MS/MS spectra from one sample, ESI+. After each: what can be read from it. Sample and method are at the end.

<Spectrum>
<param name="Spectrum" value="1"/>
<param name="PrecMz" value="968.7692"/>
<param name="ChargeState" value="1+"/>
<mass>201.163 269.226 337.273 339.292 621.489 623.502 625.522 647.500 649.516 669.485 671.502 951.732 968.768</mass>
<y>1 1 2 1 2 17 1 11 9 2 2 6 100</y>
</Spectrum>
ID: The ion is C63H102NO6+. Class: Glycerolipids. Confidence 1.00. Retention 595 s.
Assigned peaks: 201.163 C15H21+; 269.226 C20H29+; 337.273 C21H37O3+; 621.489 C41H65O4+; 623.502 C41H67O4+; 625.522 C41H69O4+; 647.500 C43H67O4+; 649.516 C43H69O4+; 669.485 C45H65O4+; 671.502 C45H67O4+; 968.768 precursor

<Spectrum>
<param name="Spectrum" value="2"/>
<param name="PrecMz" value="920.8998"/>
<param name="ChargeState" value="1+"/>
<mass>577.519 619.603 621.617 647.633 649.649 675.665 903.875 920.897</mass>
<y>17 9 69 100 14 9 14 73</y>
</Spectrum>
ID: Ion formula probably C59H118NO5+. Retention 713 s.
Assigned peaks: 619.603 C41H79O3+; 621.617 C41H81O3+; 647.633 C43H83O3+; 649.649 C43H85O3+; 675.665 C45H87O3+; 903.875 C59H115O5+ (NH3 lost); 920.897 precursor

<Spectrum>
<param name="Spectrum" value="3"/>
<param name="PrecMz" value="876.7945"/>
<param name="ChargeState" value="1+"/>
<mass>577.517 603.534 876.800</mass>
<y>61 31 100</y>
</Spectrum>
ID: C55H106NO6+; most likely C55H102O6 as [M+NH4]+. No structure assigned. Class: Glycerolipids. Confidence 1.00. Retention 677 s.
Assigned peaks: 577.517 C37H69O4+; 603.534 C39H71O4+; 876.800 precursor

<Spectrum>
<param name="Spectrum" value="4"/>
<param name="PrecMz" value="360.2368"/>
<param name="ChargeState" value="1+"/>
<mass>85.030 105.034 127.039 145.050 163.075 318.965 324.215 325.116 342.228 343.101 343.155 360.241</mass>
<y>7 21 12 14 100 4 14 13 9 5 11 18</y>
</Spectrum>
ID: Level 4: C18H33NO6 | [M+H]+. Retention 927 s.
Assigned peaks: 85.030 C4H5O2+; 105.034 C7H5O+; 127.039 C6H7O3+; 145.050 C6H9O4+; 163.075 C10H11O2+; 324.215 C18H30NO4+ (2 H2O lost); 342.228 C18H32NO5+ (H2O lost); 360.241 precursor

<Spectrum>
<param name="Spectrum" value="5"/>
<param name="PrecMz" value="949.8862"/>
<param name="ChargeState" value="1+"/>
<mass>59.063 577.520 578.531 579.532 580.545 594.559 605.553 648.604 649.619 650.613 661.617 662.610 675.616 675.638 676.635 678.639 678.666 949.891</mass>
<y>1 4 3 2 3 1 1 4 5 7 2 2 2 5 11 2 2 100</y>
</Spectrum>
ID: The ion is C59H117N2O6+. This ion alone may not settle the call. Confidence 0.92. Retention 682 s.
Assigned peaks: 579.532 C37H71O4+; 605.553 C39H73O4+; 649.619 C42H81O4+; 650.613 C41H80NO4+; 661.617 C43H81O4+; 662.610 C42H80NO4+; 675.616 C43H81NO4+•; 675.638 C43H83N2O3+; 949.891 precursor

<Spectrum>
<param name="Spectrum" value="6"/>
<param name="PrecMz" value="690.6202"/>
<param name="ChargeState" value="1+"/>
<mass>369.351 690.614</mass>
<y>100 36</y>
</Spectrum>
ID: [M+NH4]+ of CE 20:4, C47H76O2 (rule-based lipid annotation). Retention 821 s.
Assigned peaks: 369.351 C27H45+; 690.614 precursor

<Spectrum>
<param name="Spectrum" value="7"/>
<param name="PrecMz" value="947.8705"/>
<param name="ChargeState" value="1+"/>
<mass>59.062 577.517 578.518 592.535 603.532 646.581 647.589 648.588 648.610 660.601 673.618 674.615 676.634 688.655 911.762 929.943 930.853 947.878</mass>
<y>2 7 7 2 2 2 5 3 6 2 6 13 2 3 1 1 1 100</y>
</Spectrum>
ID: The ion is C59H115N2O6+. This ion alone may not settle the call. Confidence 0.95. Retention 669 s.
Assigned peaks: 578.518 C36H68NO4+; 646.581 C41H76NO4+; 647.589 C37H79N2O6+; 673.618 C44H81O4+; 930.853 C59H112NO6+ (NH3 lost); 947.878 precursor

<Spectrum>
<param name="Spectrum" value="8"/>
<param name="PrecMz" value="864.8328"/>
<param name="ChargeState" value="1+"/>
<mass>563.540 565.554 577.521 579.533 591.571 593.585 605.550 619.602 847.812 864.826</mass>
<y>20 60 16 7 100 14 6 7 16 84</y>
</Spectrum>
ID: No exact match. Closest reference: TG O-50:1 ([M+NH4]+ 836.8066), shifted by +28.0313 (+C2H4). 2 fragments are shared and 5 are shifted. Ion C55H110NO5+, neutral C55H106O5. Reads as C2H4 more (chain two carbons longer, or two methyls). Treat the relationship as a lead only. Retention 677 s.
Assigned peaks: 563.540 C37H71O3+; 565.554 C37H73O3+; 579.533 C37H71O4+; 591.571 C39H75O3+; 593.585 C39H77O3+; 619.602 C41H79O3+

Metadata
Species: Homo sapiens
Time: baseline
Method: positive mode
Clinical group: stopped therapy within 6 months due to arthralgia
Material: serum
Treatment: before aromatase inhibitor therapy
Study: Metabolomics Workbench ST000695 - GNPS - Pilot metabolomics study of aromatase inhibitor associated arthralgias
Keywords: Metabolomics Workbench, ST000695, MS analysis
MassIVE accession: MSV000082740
